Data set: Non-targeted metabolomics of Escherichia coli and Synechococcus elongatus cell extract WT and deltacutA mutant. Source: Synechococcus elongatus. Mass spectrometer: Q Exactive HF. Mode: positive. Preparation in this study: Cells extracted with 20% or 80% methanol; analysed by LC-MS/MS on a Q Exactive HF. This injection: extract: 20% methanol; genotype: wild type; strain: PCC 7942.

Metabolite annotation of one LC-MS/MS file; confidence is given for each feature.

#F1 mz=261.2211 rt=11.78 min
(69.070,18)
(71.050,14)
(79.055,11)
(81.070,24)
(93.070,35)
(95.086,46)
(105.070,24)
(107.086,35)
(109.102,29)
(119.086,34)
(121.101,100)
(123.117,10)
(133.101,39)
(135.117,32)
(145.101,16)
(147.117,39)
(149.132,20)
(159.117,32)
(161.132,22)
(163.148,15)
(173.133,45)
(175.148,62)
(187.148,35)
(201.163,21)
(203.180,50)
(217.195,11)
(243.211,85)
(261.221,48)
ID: The ion is best explained as C18H29O+.
Peaks: 69.070 C5H9+ (loss of C13H20O); 71.050 C4H7O+ (loss of C14H22); 79.055 C6H7+ (loss of C12H22O); 81.070 C6H9+ (loss of C12H20O); 93.070 C7H9+ (loss of C11H20O); 95.086 C7H11+ (loss of C11H18O); 105.070 C8H9+ (loss of C10H20O); 107.086 C8H11+ (loss of C10H18O); 109.102 C8H13+ (loss of C10H16O); 119.086 C9H11+ (loss of C9H18O); 121.101 C9H13+ (loss of C9H16O); 123.117 C9H15+ (loss of C9H14O); 133.101 C10H13+ (loss of C8H16O); 135.117 C10H15+ (loss of C8H14O); 145.101 C11H13+ (loss of C7H16O); 147.117 C11H15+ (loss of C7H14O); 149.132 C11H17+ (loss of C7H12O); 159.117 C12H15+ (loss of C6H14O); 161.132 C12H17+ (loss of C6H12O); 163.148 C12H19+ (loss of C6H10O); 173.133 C13H17+ (loss of C5H12O); 175.148 C13H19+ (loss of C5H10O); 187.148 C14H19+ (loss of C4H10O); 201.163 C15H21+ (loss of C3H8O); 203.180 C15H23+ (loss of C3H6O); 217.195 C16H25+ (loss of C2H4O); 243.211 C18H27+ (loss of H2O); 261.221 precursor

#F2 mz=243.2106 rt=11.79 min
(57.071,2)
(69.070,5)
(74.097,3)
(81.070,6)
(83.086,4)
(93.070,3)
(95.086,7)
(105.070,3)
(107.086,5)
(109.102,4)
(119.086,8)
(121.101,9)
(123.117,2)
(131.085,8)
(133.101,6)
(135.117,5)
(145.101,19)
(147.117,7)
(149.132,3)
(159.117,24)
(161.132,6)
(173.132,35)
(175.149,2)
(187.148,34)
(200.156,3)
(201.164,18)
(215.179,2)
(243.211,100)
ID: Composition C18H27+; not identified further. Estimated probability 1.00.
Peaks: 57.071 C4H9+ (loss of C14H18); 69.070 C5H9+ (loss of C13H18); 81.070 C6H9+ (loss of C12H18); 83.086 C6H11+ (loss of C12H16); 93.070 C7H9+ (loss of C11H18); 95.086 C7H11+ (loss of C11H16); 105.070 C8H9+ (loss of C10H18); 107.086 C8H11+ (loss of C10H16); 109.102 C8H13+ (loss of C10H14); 119.086 C9H11+ (loss of C9H16); 121.101 C9H13+ (loss of C9H14); 123.117 C9H15+ (loss of C9H12); 131.085 C10H11+ (loss of C8H16); 133.101 C10H13+ (loss of C8H14); 135.117 C10H15+ (loss of C8H12); 145.101 C11H13+ (loss of C7H14); 147.117 C11H15+ (loss of C7H12); 149.132 C11H17+ (loss of C7H10); 159.117 C12H15+ (loss of C6H12); 161.132 C12H17+ (loss of C6H10); 173.132 C13H17+ (loss of C5H10); 175.149 C13H19+ (loss of C5H8); 187.148 C14H19+ (loss of C4H8); 201.164 C15H21+ (loss of C3H6); 215.179 C16H23+ (loss of C2H4); 243.211 precursor
Chance of each structure for C18H28O [M+H-H2O]+: 0.04 CCC=CCC=CCC=CC=CC(O)CC=CCC (in silico); 0.03 CCC=CCC=CC=CC(O)CC=CCC=CCC (in silico); 0.03 CCC=CCC=CCC=CCC=CC=CC(O)CC (in silico); 0.90 other

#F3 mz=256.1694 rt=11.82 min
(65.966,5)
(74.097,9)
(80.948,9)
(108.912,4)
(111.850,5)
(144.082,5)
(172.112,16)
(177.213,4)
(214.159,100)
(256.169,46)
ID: Composition C17H22NO+; not identified further. Estimated probability 0.98.
Peaks: 74.097 C4H12N+ (loss of C13H10O); 144.082 C10H10N+ (loss of C7H12O); 172.112 C12H14N+ (loss of C5H8O); 214.159 C15H20N+ (loss of C2H2O); 256.169 precursor

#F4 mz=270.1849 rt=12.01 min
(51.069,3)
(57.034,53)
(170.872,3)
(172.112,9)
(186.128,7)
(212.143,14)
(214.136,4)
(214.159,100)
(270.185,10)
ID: Likely formula C18H23NO ([M+H]+, ion C18H24NO+). Estimated probability 0.96.
Peaks: 57.034 C3H5O+; 172.112 C12H14N+ (loss of C6H10O); 186.128 C13H16N+ (loss of C5H8O); 212.143 C15H18N+ (loss of C3H6O); 214.159 C15H20N+ (loss of C3H4O); 270.185 precursor

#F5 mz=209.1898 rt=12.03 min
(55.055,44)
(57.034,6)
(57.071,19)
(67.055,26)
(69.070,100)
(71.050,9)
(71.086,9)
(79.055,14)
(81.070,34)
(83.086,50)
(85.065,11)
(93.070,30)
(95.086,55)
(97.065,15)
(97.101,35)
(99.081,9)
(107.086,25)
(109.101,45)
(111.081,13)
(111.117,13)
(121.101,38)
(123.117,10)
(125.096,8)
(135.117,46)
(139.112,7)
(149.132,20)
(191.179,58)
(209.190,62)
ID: Composition C14H25O+; not identified further. Likely class: Fatty Acyls. Estimated probability 1.00.
Peaks: 55.055 C4H7+ (loss of C10H18O); 57.034 C3H5O+ (loss of C11H20); 57.071 C4H9+ (loss of C10H16O); 67.055 C5H7+ (loss of C9H18O); 69.070 C5H9+ (loss of C9H16O); 71.050 C4H7O+ (loss of C10H18); 71.086 C5H11+ (loss of C9H14O); 79.055 C6H7+ (loss of C8H18O); 81.070 C6H9+ (loss of C8H16O); 83.086 C6H11+ (loss of C8H14O); 85.065 C5H9O+ (loss of C9H16); 93.070 C7H9+ (loss of C7H16O); 95.086 C7H11+ (loss of C7H14O); 97.065 C6H9O+ (loss of C8H16); 97.101 C7H13+ (loss of C7H12O); 99.081 C6H11O+ (loss of C8H14); 107.086 C8H11+ (loss of C6H14O); 109.101 C8H13+ (loss of C6H12O); 111.081 C7H11O+ (loss of C7H14); 111.117 C8H15+ (loss of C6H10O); 121.101 C9H13+ (loss of C5H12O); 123.117 C9H15+ (loss of C5H10O); 125.096 C8H13O+ (loss of C6H12); 135.117 C10H15+ (loss of C4H10O); 139.112 C9H15O+ (loss of C5H10); 149.132 C11H17+ (loss of C3H8O); 191.179 C14H23+ (loss of H2O); 209.190 precursor

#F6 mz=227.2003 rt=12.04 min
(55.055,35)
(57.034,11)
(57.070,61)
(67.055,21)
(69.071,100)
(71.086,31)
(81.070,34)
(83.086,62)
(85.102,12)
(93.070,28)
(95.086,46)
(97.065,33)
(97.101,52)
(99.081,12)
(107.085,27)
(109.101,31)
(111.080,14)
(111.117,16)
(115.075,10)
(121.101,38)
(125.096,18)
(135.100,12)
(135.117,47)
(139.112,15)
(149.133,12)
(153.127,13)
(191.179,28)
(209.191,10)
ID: Composition C14H27O2+; not identified further. Estimated probability 1.00.
Peaks: 55.055 C4H7+ (loss of C10H20O2); 57.034 C3H5O+ (loss of C11H22O); 57.070 C4H9+ (loss of C10H18O2); 67.055 C5H7+ (loss of C9H20O2); 69.071 C5H9+ (loss of C9H18O2); 71.086 C5H11+ (loss of C9H16O2); 81.070 C6H9+ (loss of C8H18O2); 83.086 C6H11+ (loss of C8H16O2); 85.102 C6H13+ (loss of C8H14O2); 93.070 C7H9+ (loss of C7H18O2); 95.086 C7H11+ (loss of C7H16O2); 97.065 C6H9O+ (loss of C8H18O); 97.101 C7H13+ (loss of C7H14O2); 99.081 C6H11O+ (loss of C8H16O); 107.085 C8H11+ (loss of C6H16O2); 109.101 C8H13+ (loss of C6H14O2); 111.080 C7H11O+ (loss of C7H16O); 111.117 C8H15+ (loss of C6H12O2); 115.075 C6H11O2+ (loss of C8H16); 121.101 C9H13+ (loss of C5H14O2); 125.096 C8H13O+ (loss of C6H14O); 139.112 C9H15O+ (loss of C5H12O); 149.133 C11H17+ (loss of C3H10O2); 153.127 C10H17O+ (loss of C4H10O); 191.179 C14H23+ (loss of 2 H2O); 209.191 C14H25O+ (loss of H2O)

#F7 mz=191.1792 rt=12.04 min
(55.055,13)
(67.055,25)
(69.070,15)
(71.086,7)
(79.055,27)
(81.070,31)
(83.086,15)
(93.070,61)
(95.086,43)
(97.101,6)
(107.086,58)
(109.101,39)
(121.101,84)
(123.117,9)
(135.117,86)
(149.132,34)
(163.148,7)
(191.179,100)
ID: Composition C14H23+; not identified further. Estimated probability 1.00.
Peaks: 55.055 C4H7+ (loss of C10H16); 67.055 C5H7+ (loss of C9H16); 69.070 C5H9+ (loss of C9H14); 71.086 C5H11+ (loss of C9H12); 79.055 C6H7+ (loss of C8H16); 81.070 C6H9+ (loss of C8H14); 83.086 C6H11+ (loss of C8H12); 93.070 C7H9+ (loss of C7H14); 95.086 C7H11+ (loss of C7H12); 97.101 C7H13+ (loss of C7H10); 107.086 C8H11+ (loss of C6H12); 109.101 C8H13+ (loss of C6H10); 121.101 C9H13+ (loss of C5H10); 123.117 C9H15+ (loss of C5H8); 135.117 C10H15+ (loss of C4H8); 149.132 C11H17+ (loss of C3H6); 163.148 C12H19+ (loss of C2H4); 191.179 precursor

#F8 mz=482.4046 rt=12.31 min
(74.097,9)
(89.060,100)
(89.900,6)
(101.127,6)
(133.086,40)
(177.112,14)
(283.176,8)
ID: Likely formula C25H52O7 ([M+NH4]+, ion C25H56NO7+). Likely class: Organooxygen compounds. Estimated probability 0.91.
Peaks: 283.176 C12H27O7+ (loss of C13H29N)
Chance of each structure for C25H52O7 [M+NH4]+: 0.28 CCCCCCCCCCCCCOCCOCCOCCOCCOCCOCCO; 0.06 CCCCCCCCCCCC(C)OCCOCCOCCOCCOCCOCCO (in silico); 0.66 other

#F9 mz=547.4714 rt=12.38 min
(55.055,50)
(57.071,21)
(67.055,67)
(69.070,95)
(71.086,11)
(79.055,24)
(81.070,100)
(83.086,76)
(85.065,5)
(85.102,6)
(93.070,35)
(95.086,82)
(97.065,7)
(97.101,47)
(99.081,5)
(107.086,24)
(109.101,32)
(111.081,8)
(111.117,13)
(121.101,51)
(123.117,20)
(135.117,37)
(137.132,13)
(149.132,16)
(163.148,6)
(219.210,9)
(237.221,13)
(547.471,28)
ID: Composition C35H63O4+; not identified further. Likely class: Glycerolipids. Estimated probability 0.99.
Peaks: 55.055 C4H7+; 57.071 C4H9+; 67.055 C5H7+; 69.070 C5H9+; 71.086 C5H11+; 79.055 C6H7+; 81.070 C6H9+; 83.086 C6H11+; 85.065 C5H9O+; 85.102 C6H13+; 93.070 C7H9+; 95.086 C7H11+; 97.065 C6H9O+; 97.101 C7H13+; 99.081 C6H11O+; 107.086 C8H11+; 109.101 C8H13+; 111.081 C7H11O+; 111.117 C8H15+; 121.101 C9H13+; 123.117 C9H15+; 135.117 C10H15+; 137.132 C10H17+; 149.132 C11H17+; 163.148 C12H19+; 219.210 C16H27+; 237.221 C16H29O+; 547.471 precursor

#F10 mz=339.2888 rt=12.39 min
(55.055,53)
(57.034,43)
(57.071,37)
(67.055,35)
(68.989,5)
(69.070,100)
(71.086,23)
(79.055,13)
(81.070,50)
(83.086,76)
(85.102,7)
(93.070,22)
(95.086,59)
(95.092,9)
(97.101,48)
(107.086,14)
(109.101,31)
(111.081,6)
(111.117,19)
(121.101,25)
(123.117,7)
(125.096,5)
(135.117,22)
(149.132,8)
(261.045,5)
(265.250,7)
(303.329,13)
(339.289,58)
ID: Likely formula C21H40O4 ([M+H-H2O]+, ion C21H39O3+). Likely class: Glycerolipids. Estimated probability 0.98.
Peaks: 55.055 C4H7+; 57.034 C3H5O+; 57.071 C4H9+; 67.055 C5H7+; 69.070 C5H9+; 71.086 C5H11+; 79.055 C6H7+; 81.070 C6H9+; 83.086 C6H11+; 85.102 C6H13+; 93.070 C7H9+; 95.086 C7H11+; 97.101 C7H13+; 107.086 C8H11+; 109.101 C8H13+; 111.081 C7H11O+; 111.117 C8H15+; 121.101 C9H13+; 123.117 C9H15+; 125.096 C8H13O+; 135.117 C10H15+; 149.132 C11H17+ (loss of C10H22O3); 339.289 precursor

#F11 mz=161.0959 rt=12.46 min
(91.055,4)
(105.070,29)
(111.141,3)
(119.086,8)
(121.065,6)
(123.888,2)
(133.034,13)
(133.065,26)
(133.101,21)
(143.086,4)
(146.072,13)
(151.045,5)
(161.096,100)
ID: Composition C11H13O+; not identified further. Estimated probability 1.00.
Peaks: 91.055 C7H7+ (loss of C4H6O); 105.070 C8H9+ (loss of C3H4O); 119.086 C9H11+ (loss of C2H2O); 121.065 C8H9O+ (loss of C3H4); 133.065 C9H9O+ (loss of C2H4); 133.101 C10H13+ (loss of CO); 143.086 C11H11+ (loss of H2O); 146.072 C10H10O+•; 161.096 precursor

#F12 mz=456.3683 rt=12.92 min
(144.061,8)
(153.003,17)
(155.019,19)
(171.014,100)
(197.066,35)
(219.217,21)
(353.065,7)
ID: No confident match or formula.

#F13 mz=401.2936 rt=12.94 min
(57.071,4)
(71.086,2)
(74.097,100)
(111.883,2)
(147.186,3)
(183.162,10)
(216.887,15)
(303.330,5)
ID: No confident match or formula.

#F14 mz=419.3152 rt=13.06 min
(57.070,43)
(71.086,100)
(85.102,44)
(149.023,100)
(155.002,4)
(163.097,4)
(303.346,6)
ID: Level 4: C26H42O4 | [M+H]+.
Peaks: 57.070 C4H9+; 71.086 C5H11+; 85.102 C6H13+; 149.023 C8H5O3+

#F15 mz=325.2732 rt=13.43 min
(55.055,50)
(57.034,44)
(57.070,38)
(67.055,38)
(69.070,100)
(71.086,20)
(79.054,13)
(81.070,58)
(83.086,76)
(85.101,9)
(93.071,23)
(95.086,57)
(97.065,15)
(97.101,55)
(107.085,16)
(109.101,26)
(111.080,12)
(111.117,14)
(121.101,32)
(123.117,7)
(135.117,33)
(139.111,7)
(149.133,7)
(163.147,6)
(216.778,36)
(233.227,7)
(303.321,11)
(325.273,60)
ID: Composition C20H37O3+; not identified further. Likely class: Glycerolipids. Estimated probability 1.00.
Peaks: 55.055 C4H7+; 57.034 C3H5O+; 57.070 C4H9+; 67.055 C5H7+; 69.070 C5H9+; 71.086 C5H11+; 79.054 C6H7+; 81.070 C6H9+; 83.086 C6H11+; 85.101 C6H13+; 93.071 C7H9+; 95.086 C7H11+; 97.065 C6H9O+; 97.101 C7H13+; 107.085 C8H11+; 109.101 C8H13+; 111.080 C7H11O+; 111.117 C8H15+; 121.101 C9H13+; 123.117 C9H15+; 135.117 C10H15+ (loss of C10H22O3); 139.111 C9H15O+ (loss of C11H22O2); 149.133 C11H17+ (loss of C9H20O3); 233.227 C17H29+ (loss of C3H8O3); 325.273 precursor

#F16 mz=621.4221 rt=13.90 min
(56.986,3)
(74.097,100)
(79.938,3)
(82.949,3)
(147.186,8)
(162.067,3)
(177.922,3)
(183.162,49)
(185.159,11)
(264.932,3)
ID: Unknown.

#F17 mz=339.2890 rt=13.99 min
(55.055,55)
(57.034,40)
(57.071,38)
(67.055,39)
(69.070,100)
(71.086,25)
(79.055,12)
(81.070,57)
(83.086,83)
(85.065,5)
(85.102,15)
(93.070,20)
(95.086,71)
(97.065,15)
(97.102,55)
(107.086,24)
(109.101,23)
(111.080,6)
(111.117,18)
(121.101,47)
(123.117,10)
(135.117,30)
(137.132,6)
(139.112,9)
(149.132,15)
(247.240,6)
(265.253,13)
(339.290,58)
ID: Composition C21H39O3+; not identified further. Likely class: Glycerolipids. Estimated probability 1.00.
Peaks: 55.055 C4H7+; 57.034 C3H5O+; 57.071 C4H9+; 67.055 C5H7+; 69.070 C5H9+; 71.086 C5H11+; 79.055 C6H7+; 81.070 C6H9+; 83.086 C6H11+; 85.065 C5H9O+; 85.102 C6H13+; 93.070 C7H9+; 95.086 C7H11+; 97.065 C6H9O+; 97.102 C7H13+; 107.086 C8H11+; 109.101 C8H13+; 111.080 C7H11O+; 111.117 C8H15+; 121.101 C9H13+; 123.117 C9H15+; 135.117 C10H15+; 137.132 C10H17+; 139.112 C9H15O+; 149.132 C11H17+ (loss of C10H22O3); 265.253 C18H33O+ (loss of C3H6O2); 339.290 precursor

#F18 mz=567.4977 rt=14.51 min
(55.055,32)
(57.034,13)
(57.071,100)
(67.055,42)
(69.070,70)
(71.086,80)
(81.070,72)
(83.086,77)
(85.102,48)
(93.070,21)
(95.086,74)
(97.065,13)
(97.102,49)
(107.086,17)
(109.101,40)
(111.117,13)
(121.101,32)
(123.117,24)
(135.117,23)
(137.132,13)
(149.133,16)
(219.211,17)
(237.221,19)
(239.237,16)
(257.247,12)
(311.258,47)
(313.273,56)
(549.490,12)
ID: Likely formula C35H66O5 ([M+H]+, ion C35H67O5+). Likely class: Glycerolipids. Estimated probability 1.00.
Peaks: 55.055 C4H7+; 57.034 C3H5O+; 57.071 C4H9+; 67.055 C5H7+; 69.070 C5H9+; 71.086 C5H11+; 81.070 C6H9+; 83.086 C6H11+; 85.102 C6H13+; 93.070 C7H9+; 95.086 C7H11+; 97.065 C6H9O+; 97.102 C7H13+; 107.086 C8H11+; 109.101 C8H13+; 111.117 C8H15+; 121.101 C9H13+; 123.117 C9H15+; 135.117 C10H15+; 137.132 C10H17+; 149.133 C11H17+; 219.211 C16H27+; 237.221 C16H29O+; 239.237 C16H31O+; 257.247 C16H33O2+; 311.258 C19H35O3+; 313.273 C19H37O3+
